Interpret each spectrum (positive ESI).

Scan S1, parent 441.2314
169.127 / 0.356
197.128 / 0.271 C10H17N2O2+
227.103 / 0.522
245.113 / 0.139 C10H17N2O5+ (loss of C10H16N2O2)
296.262 / 0.186
326.173 / 0.347
327.168 / 0.309
394.076 / 0.112
402.288 / 0.126
441.237 / 1.000 C20H33N4O7+ precursor
Assignment: Likely formula C20H32N4O7 ([M+H]+, ion C20H33N4O7+). Estimated probability 0.94. tR 1.8 min.
Structure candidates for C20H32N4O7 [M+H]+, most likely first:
CC(C)C(NC(=O)C1CCCN1)C(=O)NC(CCC(=O)O)C(=O)N1CCCC1C(=O)O (in silico) 0.15
not listed 0.85

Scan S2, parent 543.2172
150.966 / 0.055
245.939 / 0.042
248.106 / 0.048
283.105 / 1.000
284.102 / 0.199
285.109 / 0.115
320.904 / 0.052
360.056 / 0.048 C17H11N3NaO5+ (loss of C11H21NO)
363.099 / 0.059
407.144 / 0.049
Assignment: Composition C28H32N4NaO6+; not identified further. Estimated probability 0.98. tR 2.0 min.

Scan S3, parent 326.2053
116.070 / 0.269 C5H10NO2+
117.070 / 0.086 C9H9+
183.148 / 0.679 C10H19N2O+ (loss of C6H9NO3)
184.154 / 0.076
202.052 / 0.083
211.095 / 0.097 C11H15O4+ (loss of C5H13N3)
211.143 / 1.000 C11H19N2O2+ (loss of C5H9NO2)
212.143 / 0.182 C15H18N+ (loss of CH10N2O4)
229.157 / 0.171
326.210 / 0.679 C16H28N3O4+ precursor
Assignment: Likely formula C16H27N3O4 ([M+H]+, ion C16H28N3O4+). Estimated probability 0.95. tR 2.2 min.
Structure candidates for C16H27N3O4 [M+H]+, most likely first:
Pro-Ile-Pro, CCC(C)C(NC(=O)C1CCCN1)C(=O)N1CCCC1C(=O)O 0.47
Pro-Leu-Pro, CC(C)CC(NC(=O)C1CCCN1)C(=O)N1CCCC1C(=O)O 0.14
not listed 0.39

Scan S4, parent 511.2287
150.055 / 0.111 C8H8NO2+
205.098 / 0.113
267.111 / 1.000
268.110 / 0.155
269.126 / 0.120
277.102 / 0.126
285.116 / 0.094
296.153 / 0.144
369.194 / 0.116
425.220 / 0.098
Assignment: Composition C28H32N4NaO4+; not identified further. Another ion of the same compound would help confirm this. Estimated probability 0.94. tR 2.8 min.

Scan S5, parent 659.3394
120.080 / 0.062 C8H10N+
169.095 / 0.181
199.103 / 0.091 C4H15N4O5+
227.101 / 0.267
229.116 / 0.054
298.158 / 0.065
344.179 / 0.438
345.184 / 0.082
491.248 / 0.059
659.340 / 1.000 C32H47N6O9+ precursor
Assignment: Likely formula C32H46N6O9 ([M+H]+, ion C32H47N6O9+). Estimated probability 0.95. tR 3.0 min.
Structure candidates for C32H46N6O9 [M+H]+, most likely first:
CC(N)C(=O)N1CCCC1C(=O)NC(Cc1ccccc1)C(=O)N1CCCC1C(=O)NC(CCC(=O)O)C(=O)NC(C(=O)O)C(C)C (in silico) 0.23
not listed 0.77

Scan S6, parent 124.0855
83.061 / 0.083 C4H7N2+ (loss of C2H3N)
115.963 / 0.055
124.086 / 1.000 C6H10N3+ precursor
Assignment: Composition C6H10N3+; not identified further. Possibly formed in the source. Estimated probability 0.95. tR 7.4 min.

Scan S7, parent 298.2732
96.089 / 0.224
123.117 / 0.161 C9H15+ (loss of C9H21NO2)
137.123 / 0.201
174.149 / 0.114 C9H20NO2+ (loss of C9H16)
237.224 / 0.177
239.238 / 0.819 C16H31O+ (loss of C2H5NO)
257.201 / 0.120
257.244 / 1.000 C16H33O2+ (loss of C2H3N)
258.259 / 0.164
276.229 / 0.164
Assignment: Composition C18H36NO2+; not identified further. Estimated probability 0.99. tR 7.6 min.

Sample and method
Organism or sample type: Staphylococcus aureus
MS platform: maXis
Sample metadata: clinical group: atopic dermatitis; material: bacterial isolate extract; extract: ethyl acetate/methanol 50/50, SPE Oasis HLB
Title: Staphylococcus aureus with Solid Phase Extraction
